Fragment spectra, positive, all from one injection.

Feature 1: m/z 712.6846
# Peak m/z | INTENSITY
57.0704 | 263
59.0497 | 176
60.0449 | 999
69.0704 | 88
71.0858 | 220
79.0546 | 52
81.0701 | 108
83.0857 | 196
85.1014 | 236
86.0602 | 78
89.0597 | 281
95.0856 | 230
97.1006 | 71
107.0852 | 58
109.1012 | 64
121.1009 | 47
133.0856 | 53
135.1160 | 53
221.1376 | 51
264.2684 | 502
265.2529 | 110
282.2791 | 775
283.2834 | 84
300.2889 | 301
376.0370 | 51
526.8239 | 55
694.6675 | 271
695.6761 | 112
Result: Ion C44H90NO5+, likely [M+H]+ of C44H89NO5; structure open. Likely class: Sphingolipids. RT 5.8 min.
Peaks:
57.0704 = C4H9+
59.0497 = C3H7O+
60.0449 = C2H6NO+
69.0704 = C5H9+
71.0858 = C5H11+
79.0546 = C6H7+
81.0701 = C6H9+
83.0857 = C6H11+
85.1014 = C6H13+
86.0602 = C4H8NO+
95.0856 = C7H11+
97.1006 = C7H13+
107.0852 = C8H11+
109.1012 = C8H13+
121.1009 = C9H13+
135.1160 = C10H15+
264.2684 = C18H34N+
265.2529 = C18H33O+
282.2791 = C18H36NO+
300.2889 = C18H38NO2+
694.6675 = C44H88NO4+ loss of H2O

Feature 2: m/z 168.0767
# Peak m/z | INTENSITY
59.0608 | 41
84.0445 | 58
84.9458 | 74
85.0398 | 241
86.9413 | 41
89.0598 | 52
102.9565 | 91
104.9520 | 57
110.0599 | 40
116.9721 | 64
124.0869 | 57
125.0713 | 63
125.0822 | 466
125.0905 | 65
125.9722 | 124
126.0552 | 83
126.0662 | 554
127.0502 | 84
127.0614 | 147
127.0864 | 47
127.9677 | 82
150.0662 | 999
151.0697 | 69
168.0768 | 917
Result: Ion C7H10N3O2+, likely [M+H]+ of C7H9N3O2; structure open. RT 6.1 min.
Peaks:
59.0608 = C2H7N2+
84.0445 = C4H6NO+ loss of C3H4N2O
85.0398 = C3H5N2O+ loss of C4H5NO
110.0599 = C6H8NO+ loss of CH2N2O
124.0869 = C6H10N3+ loss of CO2
125.0713 = C6H9N2O+ loss of HNCO
126.0552 = C6H8NO2+ loss of CH2N2
126.0662 = C5H8N3O+ loss of C2H2O
127.0502 = C5H7N2O2+ loss of C2H3N
150.0662 = C7H8N3O+ loss of H2O
168.0768 = C7H10N3O2+ precursor
Possible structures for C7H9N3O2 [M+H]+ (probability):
N-(6-methoxypyrimidin-4-yl)acetamide, COc1cc(NC(C)=O)ncn1, p=0.06
CC(=O)c1c(N)nc(C)[nH]c1=O (in silico), p=0.04
N-(2-methyl-6-oxo-1H-pyrimidin-4-yl)acetamide, CC(=O)Nc1cc(=O)[nH]c(C)n1 (in silico), p=0.03
not listed, p=0.87

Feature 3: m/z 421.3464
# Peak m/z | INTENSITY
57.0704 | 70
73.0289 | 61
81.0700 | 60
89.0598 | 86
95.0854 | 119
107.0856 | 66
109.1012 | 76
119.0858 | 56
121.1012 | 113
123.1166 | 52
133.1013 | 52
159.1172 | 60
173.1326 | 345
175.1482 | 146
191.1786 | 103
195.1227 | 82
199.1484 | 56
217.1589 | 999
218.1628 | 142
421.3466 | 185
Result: Ion formula C30H45O+; adduct and structure open. RT 5.9 min.
Peaks:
57.0704 = C4H9+
81.0700 = C6H9+
95.0854 = C7H11+
107.0856 = C8H11+
109.1012 = C8H13+
119.0858 = C9H11+
121.1012 = C9H13+
123.1166 = C9H15+
133.1013 = C10H13+
159.1172 = C12H15+
173.1326 = C13H17+
175.1482 = C13H19+
191.1786 = C14H23+
199.1484 = C15H19+
217.1589 = C15H21O+
421.3466 = C30H45O+ precursor

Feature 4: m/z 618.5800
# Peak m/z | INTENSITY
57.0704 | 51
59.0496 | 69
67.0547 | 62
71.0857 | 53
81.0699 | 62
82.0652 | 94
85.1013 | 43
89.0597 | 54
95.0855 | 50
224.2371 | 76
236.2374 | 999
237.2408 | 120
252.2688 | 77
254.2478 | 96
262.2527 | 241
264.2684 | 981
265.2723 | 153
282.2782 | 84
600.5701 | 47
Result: Fragments are those of a ceramide. Mass fits Cer 40:3;O2, C40H75NO3, as [M+H]+. RT 5.7 min.
Peaks:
57.0704 = C4H9+
59.0496 = C3H7O+
67.0547 = C5H7+
71.0857 = C5H11+
81.0699 = C6H9+
82.0652 = C5H8N+
85.1013 = C6H13+
95.0855 = C7H11+
224.2371 = C15H30N+
236.2374 = C16H30N+
252.2688 = C17H34N+
254.2478 = C16H32NO+
262.2527 = C18H32N+
264.2684 = C18H34N+
282.2782 = C18H36NO+
600.5701 = C40H74NO2+ loss of H2O

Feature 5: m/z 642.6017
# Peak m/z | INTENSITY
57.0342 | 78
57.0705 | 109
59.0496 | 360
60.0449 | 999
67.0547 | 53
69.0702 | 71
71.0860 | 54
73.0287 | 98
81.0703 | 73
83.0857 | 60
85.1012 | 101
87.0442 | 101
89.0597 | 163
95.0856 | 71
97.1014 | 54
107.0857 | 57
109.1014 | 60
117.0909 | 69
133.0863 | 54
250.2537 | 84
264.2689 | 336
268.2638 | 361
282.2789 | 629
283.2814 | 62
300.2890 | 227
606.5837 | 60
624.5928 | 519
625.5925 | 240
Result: [M+H]+ of Cer 39:0;O4, C39H79NO5. RT 6.2 min.
Peaks:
57.0342 = C3H5O+
57.0705 = C4H9+
59.0496 = C3H7O+
60.0449 = C2H6NO+
67.0547 = C5H7+
69.0702 = C5H9+
71.0860 = C5H11+
73.0287 = C3H5O2+
81.0703 = C6H9+
83.0857 = C6H11+
85.1012 = C6H13+
87.0442 = C4H7O2+
95.0856 = C7H11+
97.1014 = C7H13+
107.0857 = C8H11+
109.1014 = C8H13+
117.0909 = C6H13O2+
250.2537 = C17H32N+
264.2689 = C18H34N+
268.2638 = C17H34NO+
282.2789 = C18H36NO+
300.2890 = C18H38NO2+
606.5837 = C39H76NO3+ loss of 2 H2O
624.5928 = C39H78NO4+ loss of H2O

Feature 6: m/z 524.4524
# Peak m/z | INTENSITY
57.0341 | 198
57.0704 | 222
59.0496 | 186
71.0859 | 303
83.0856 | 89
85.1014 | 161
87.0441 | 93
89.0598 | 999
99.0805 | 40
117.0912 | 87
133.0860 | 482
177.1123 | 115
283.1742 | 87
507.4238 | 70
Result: Ion C28H62NO7+, likely [M+NH4]+ of C28H58O7; structure open. Likely class: Organooxygen compounds. RT 5.5 min.
Peaks:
57.0341 = C3H5O+
57.0704 = C4H9+
59.0496 = C3H7O+
71.0859 = C5H11+
83.0856 = C6H11+
85.1014 = C6H13+
87.0441 = C4H7O2+
99.0805 = C6H11O+
117.0912 = C6H13O2+
283.1742 = C12H27O7+
507.4238 = C28H59O7+ loss of NH3
Possible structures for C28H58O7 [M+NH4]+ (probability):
CCCCCCCCCCCCCCCCOCCOCCOCCOCCOCCOCCO, p=0.49
not listed, p=0.51

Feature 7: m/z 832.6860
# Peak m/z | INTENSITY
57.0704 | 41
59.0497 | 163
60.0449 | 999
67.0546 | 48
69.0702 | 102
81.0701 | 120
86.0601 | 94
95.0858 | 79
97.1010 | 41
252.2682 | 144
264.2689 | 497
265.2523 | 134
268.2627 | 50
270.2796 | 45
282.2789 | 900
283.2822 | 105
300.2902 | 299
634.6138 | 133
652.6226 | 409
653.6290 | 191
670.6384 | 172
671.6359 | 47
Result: Ion C47H94NO10+, likely [M+H]+ of C47H93NO10; structure open. Likely class: Sphingolipids. RT 6.1 min.
Peaks:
57.0704 = C4H9+
59.0497 = C3H7O+
60.0449 = C2H6NO+
67.0546 = C5H7+
69.0702 = C5H9+
81.0701 = C6H9+
86.0601 = C4H8NO+
95.0858 = C7H11+
97.1010 = C7H13+
252.2682 = C17H34N+
264.2689 = C18H34N+
265.2523 = C18H33O+
268.2627 = C17H34NO+
270.2796 = C17H36NO+
282.2789 = C18H36NO+
300.2902 = C18H38NO2+
634.6138 = C41H80NO3+
652.6226 = C41H82NO4+
670.6384 = C41H84NO5+
671.6359 = C45H83O3+

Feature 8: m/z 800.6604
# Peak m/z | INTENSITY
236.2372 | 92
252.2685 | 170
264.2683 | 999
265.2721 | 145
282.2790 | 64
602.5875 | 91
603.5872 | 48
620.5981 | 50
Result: [M+H]+ of HexCer 40:1;O3, C46H89NO9. RT 6.0 min.
Peaks:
236.2372 = C16H30N+
252.2685 = C17H34N+
264.2683 = C18H34N+
282.2790 = C18H36NO+
602.5875 = C40H76NO2+
603.5872 = C44H75+
620.5981 = C40H78NO3+

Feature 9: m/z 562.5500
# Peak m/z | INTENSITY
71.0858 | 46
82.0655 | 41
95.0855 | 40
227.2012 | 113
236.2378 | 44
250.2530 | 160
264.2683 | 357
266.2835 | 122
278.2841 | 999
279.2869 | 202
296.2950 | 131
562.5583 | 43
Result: Unassigned. RT 6.1 min.

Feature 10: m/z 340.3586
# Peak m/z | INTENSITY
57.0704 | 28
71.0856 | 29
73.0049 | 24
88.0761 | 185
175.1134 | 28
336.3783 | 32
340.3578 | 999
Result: Ion C22H46NO+, likely [M+H]+ of C22H45NO; structure open. RT 5.9 min.
Peaks:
57.0704 = C4H9+
71.0856 = C5H11+
88.0761 = C4H10NO+
340.3578 = C22H46NO+ precursor

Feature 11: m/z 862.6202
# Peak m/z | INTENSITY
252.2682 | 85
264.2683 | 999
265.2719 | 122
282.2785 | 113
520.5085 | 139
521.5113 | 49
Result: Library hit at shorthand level: Hex2Cer 18:1;O2/16:0 | C46H87NO13 | [M+H]+. Compound class: dihexosylceramide. RT 6.0 min.
Peaks:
252.2682 = C17H34N+
264.2683 = C18H34N+
282.2785 = C18H36NO+
520.5085 = C34H66NO2+

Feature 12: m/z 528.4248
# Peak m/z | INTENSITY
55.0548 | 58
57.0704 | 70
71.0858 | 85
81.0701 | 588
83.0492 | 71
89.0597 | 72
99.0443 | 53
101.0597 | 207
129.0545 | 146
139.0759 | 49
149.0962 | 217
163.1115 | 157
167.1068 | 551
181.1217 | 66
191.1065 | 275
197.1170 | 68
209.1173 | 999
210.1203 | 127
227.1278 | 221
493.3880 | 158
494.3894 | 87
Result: Ion C30H58NO6+, likely [M+NH4]+ of C30H54O6; structure open. RT 5.7 min.
Peaks:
55.0548 = C4H7+
57.0704 = C4H9+
71.0858 = C5H11+
81.0701 = C6H9+
83.0492 = C5H7O+
99.0443 = C5H7O2+
101.0597 = C5H9O2+
129.0545 = C6H9O3+
139.0759 = C8H11O2+
149.0962 = C10H13O+
163.1115 = C11H15O+
167.1068 = C10H15O2+
181.1217 = C11H17O2+
191.1065 = C12H15O2+
197.1170 = C11H17O3+
209.1173 = C12H17O3+
227.1278 = C12H19O4+
493.3880 = C30H53O5+ loss of H2O + NH3

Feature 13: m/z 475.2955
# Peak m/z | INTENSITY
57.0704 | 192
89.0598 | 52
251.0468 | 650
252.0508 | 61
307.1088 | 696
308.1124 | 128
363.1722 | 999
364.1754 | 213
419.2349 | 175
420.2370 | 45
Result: Ion C28H44O4P+, likely [M+H]+ of C28H43O4P; structure open. Likely class: Organic phosphoric acids and derivatives. RT 5.5 min.
Peaks:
57.0704 = C4H9+
251.0468 = C12H12O4P+
307.1088 = C16H20O4P+
363.1722 = C20H28O4P+
419.2349 = C24H36O4P+ loss of C4H8
Possible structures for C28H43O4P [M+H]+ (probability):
bis(2,4-ditert-butylphenyl) hydrogen phosphate, CC(C)(C)c1ccc(OP(=O)(O)Oc2ccc(C(C)(C)C)cc2C(C)(C)C)c(C(C)(C)C)c1, p=0.30
bis(2,6-ditert-butylphenyl) hydrogen phosphate, CC(C)(C)c1cccc(C(C)(C)C)c1OP(=O)(O)Oc1c(C(C)(C)C)cccc1C(C)(C)C, p=0.07
CC(C)(C)CC(C)(C)c1ccc(OP(=O)(O)Oc2ccc(C(C)(C)CC(C)(C)C)cc2)cc1, p=0.04
bis(3,5-ditert-butylphenyl) hydrogen phosphate, CC(C)(C)c1cc(OP(=O)(O)Oc2cc(C(C)(C)C)cc(C(C)(C)C)c2)cc(C(C)(C)C)c1, p=0.03
not listed, p=0.56

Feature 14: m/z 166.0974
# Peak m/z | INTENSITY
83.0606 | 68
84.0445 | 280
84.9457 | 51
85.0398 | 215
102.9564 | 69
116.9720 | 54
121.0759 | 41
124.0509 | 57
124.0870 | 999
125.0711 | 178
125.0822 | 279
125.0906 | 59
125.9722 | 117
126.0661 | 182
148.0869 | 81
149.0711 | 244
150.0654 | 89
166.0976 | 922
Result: Ion formula C8H12N3O+; adduct and structure open. RT 6.2 min.
Peaks:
83.0606 = C4H7N2+ loss of C4H5NO
84.0445 = C4H6NO+ loss of C4H6N2
85.0398 = C3H5N2O+ loss of C5H7N
121.0759 = C7H9N2+ loss of CH3NO
124.0509 = C5H6N3O+ loss of C3H6
124.0870 = C6H10N3+ loss of C2H2O
125.0711 = C6H9N2O+ loss of C2H3N
126.0661 = C5H8N3O+ loss of C3H4
148.0869 = C8H10N3+ loss of H2O
149.0711 = C8H9N2O+ loss of NH3
150.0654 = C7H8N3O+ loss of CH4
166.0976 = C8H12N3O+ precursor

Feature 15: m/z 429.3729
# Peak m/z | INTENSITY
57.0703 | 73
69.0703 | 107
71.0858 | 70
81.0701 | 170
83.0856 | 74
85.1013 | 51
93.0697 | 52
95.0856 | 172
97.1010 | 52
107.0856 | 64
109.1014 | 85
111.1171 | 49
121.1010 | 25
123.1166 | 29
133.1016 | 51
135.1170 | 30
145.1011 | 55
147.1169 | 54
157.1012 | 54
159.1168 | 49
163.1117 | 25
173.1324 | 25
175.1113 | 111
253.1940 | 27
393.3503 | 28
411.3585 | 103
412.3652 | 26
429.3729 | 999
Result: Ion C29H49O2+, likely [M+H]+ of C29H48O2; structure open. RT 5.9 min.
Peaks:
57.0703 = C4H9+
69.0703 = C5H9+
71.0858 = C5H11+
81.0701 = C6H9+
83.0856 = C6H11+
85.1013 = C6H13+
93.0697 = C7H9+
95.0856 = C7H11+
97.1010 = C7H13+
107.0856 = C8H11+
109.1014 = C8H13+
111.1171 = C8H15+
121.1010 = C9H13+
123.1166 = C9H15+
133.1016 = C10H13+
135.1170 = C10H15+
145.1011 = C11H13+
147.1169 = C11H15+
157.1012 = C12H13+
159.1168 = C12H15+
163.1117 = C11H15O+
173.1324 = C13H17+
175.1113 = C12H15O+
393.3503 = C29H45+ loss of 2 H2O
429.3729 = C29H49O2+ precursor
Possible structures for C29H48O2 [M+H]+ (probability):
CCC(CCC(C)C1CCC2C3C(=O)C=C4CC(O)CCC4(C)C3CCC12C)C(C)C, p=0.14
Stigmastane-3,6-dione, CCC(CCC(C)C1CCC2C3CC(=O)C4CC(=O)CCC4(C)C3CCC12C)C(C)C, p=0.07
CCC(CCC(C)C1CCC2C3C(C=O)=C4CC(O)CCC4(C)C3CCC12C)C(C)C, p=0.04
CCC(CCC(C)C1CCC2C3C(=O)C(=O)C4CCCCC4(C)C3CCC12C)C(C)C, p=0.03
not listed, p=0.72

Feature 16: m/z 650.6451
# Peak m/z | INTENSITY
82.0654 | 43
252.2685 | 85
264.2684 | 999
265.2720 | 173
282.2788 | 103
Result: ceramide; Cer 18:1;O2/24:0; C42H83NO3; [M+H]+. RT 6.2 min.
Peaks:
82.0654 = C5H8N+
252.2685 = C17H34N+
264.2684 = C18H34N+
282.2788 = C18H36NO+

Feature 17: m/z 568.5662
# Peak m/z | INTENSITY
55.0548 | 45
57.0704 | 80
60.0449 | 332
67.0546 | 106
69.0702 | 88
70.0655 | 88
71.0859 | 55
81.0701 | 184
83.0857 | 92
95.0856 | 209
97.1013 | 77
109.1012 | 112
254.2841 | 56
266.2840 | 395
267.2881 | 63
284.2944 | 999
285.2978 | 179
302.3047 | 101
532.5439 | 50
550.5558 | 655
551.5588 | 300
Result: [M+H]+ of C36H73NO3. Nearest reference: Cer 36:0;O2; the fit is partial. Class: ceramide. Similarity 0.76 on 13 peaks. RT 6.2 min.
Peaks:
95.0856 = C7H11+
97.1013 = C7H13+
109.1012 = C8H13+
254.2841 = C17H36N+
266.2840 = C18H36N+
284.2944 = C18H38NO+
302.3047 = C18H40NO2+
532.5439 = C36H70NO+ loss of 2 H2O
550.5558 = C36H72NO2+ loss of H2O

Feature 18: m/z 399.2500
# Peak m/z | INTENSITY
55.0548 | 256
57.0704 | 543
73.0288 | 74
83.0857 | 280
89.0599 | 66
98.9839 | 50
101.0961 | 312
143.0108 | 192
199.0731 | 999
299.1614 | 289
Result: [M+H]+ of C18H39O7P: Tri(butoxyethyl)phosphate, CCCCOCCOP(=O)(OCCOCCCC)OCCOCCCC. Likely class: Organic phosphoric acids and derivatives. RT 6.1 min.
Peaks:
55.0548 = C4H7+
57.0704 = C4H9+ from *CCCC
73.0288 = C3H5O2+
83.0857 = C6H11+
89.0599 = C4H9O2+
98.9839 = H4O4P+
101.0961 = C6H13O+ from *CCOCCCC
143.0108 = C2H8O5P+
199.0731 = C6H16O5P+
299.1614 = C12H28O6P+ from *OP(=O)(OCCOCCCC)OCCOCCCC
Possible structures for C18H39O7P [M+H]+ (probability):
Tri(butoxyethyl)phosphate, CCCCOCCOP(=O)(OCCOCCCC)OCCOCCCC, p=0.97
not listed, p=0.03

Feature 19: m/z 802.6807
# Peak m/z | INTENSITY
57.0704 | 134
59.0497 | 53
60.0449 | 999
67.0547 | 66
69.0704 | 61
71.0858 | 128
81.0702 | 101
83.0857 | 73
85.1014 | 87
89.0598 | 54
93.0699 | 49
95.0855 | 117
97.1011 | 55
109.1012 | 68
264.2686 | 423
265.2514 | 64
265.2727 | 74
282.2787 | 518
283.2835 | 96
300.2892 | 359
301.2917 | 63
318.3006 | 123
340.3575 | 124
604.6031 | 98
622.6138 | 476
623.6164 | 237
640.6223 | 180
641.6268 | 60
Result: Ion C46H92NO9+, likely [M+H]+ of C46H91NO9; structure open. Likely class: Fatty Acyls. RT 5.7 min.
Peaks:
57.0704 = C4H9+
59.0497 = C3H7O+
60.0449 = C2H6NO+
67.0547 = C5H7+
69.0704 = C5H9+
71.0858 = C5H11+
81.0702 = C6H9+
83.0857 = C6H11+
85.1014 = C6H13+
93.0699 = C7H9+
95.0855 = C7H11+
97.1011 = C7H13+
109.1012 = C8H13+
264.2686 = C18H34N+
265.2514 = C18H33O+
282.2787 = C18H36NO+
300.2892 = C18H38NO2+
318.3006 = C18H40NO3+
340.3575 = C22H46NO+
604.6031 = C40H78NO2+
622.6138 = C40H80NO3+
640.6223 = C40H82NO4+

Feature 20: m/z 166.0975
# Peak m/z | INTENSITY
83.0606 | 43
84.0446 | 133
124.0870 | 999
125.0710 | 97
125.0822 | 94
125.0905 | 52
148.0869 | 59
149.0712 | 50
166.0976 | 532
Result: Ion formula C8H12N3O+; adduct and structure open. RT 5.7 min.
Peaks:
83.0606 = C4H7N2+ loss of C4H5NO
84.0446 = C4H6NO+ loss of C4H6N2
124.0870 = C6H10N3+ loss of C2H2O
125.0710 = C6H9N2O+ loss of C2H3N
148.0869 = C8H10N3+ loss of H2O
149.0712 = C8H9N2O+ loss of NH3
166.0976 = C8H12N3O+ precursor

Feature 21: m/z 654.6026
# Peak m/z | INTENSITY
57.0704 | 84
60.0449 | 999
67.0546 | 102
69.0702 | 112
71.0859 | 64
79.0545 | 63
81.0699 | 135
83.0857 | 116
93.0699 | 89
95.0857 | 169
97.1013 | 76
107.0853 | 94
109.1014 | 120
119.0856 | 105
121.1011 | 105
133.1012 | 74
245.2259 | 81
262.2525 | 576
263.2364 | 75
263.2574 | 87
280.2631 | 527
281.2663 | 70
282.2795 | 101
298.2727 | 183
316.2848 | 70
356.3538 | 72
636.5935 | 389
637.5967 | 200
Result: Ion formula C40H80NO5+; adduct and structure open. Likely class: Sphingolipids. RT 5.9 min.
Peaks:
57.0704 = C4H9+
60.0449 = C2H6NO+
67.0546 = C5H7+
69.0702 = C5H9+
71.0859 = C5H11+
79.0545 = C6H7+
81.0699 = C6H9+
83.0857 = C6H11+
93.0699 = C7H9+
95.0857 = C7H11+
97.1013 = C7H13+
107.0853 = C8H11+
109.1014 = C8H13+
119.0856 = C9H11+
121.1011 = C9H13+
133.1012 = C10H13+
245.2259 = C18H29+
262.2525 = C18H32N+
263.2364 = C18H31O+
280.2631 = C18H34NO+
282.2795 = C18H36NO+
298.2727 = C18H36NO2+
316.2848 = C18H38NO3+
356.3538 = C22H46NO2+
636.5935 = C40H78NO4+ loss of H2O

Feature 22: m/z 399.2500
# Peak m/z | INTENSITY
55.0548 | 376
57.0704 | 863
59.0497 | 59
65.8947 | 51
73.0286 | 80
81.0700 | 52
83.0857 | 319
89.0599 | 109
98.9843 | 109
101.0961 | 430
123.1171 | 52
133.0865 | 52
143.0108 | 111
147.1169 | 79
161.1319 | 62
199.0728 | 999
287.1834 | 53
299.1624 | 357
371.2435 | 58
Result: Ion formula C18H40O7P+; adduct and structure open. Likely class: Organic phosphoric acids and derivatives. RT 5.8 min.
Peaks:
55.0548 = C4H7+
57.0704 = C4H9+
59.0497 = C3H7O+
73.0286 = C3H5O2+
81.0700 = C6H9+
83.0857 = C6H11+
89.0599 = C4H9O2+
98.9843 = H4O4P+
101.0961 = C6H13O+
123.1171 = C9H15+
133.0865 = C6H13O3+
143.0108 = C2H8O5P+
147.1169 = C11H15+
161.1319 = C12H17+
199.0728 = C6H16O5P+
299.1624 = C12H28O6P+

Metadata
Source: Homo sapiens
Instrument: Q Exactive
Study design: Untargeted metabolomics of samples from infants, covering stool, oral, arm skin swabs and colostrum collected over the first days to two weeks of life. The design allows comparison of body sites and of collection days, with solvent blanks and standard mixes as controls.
Sample metadata: time: day 2; method: C18 reverse phase, positive ESI, Q Exactive; material: feces; extract: ethanol-water (9:1)
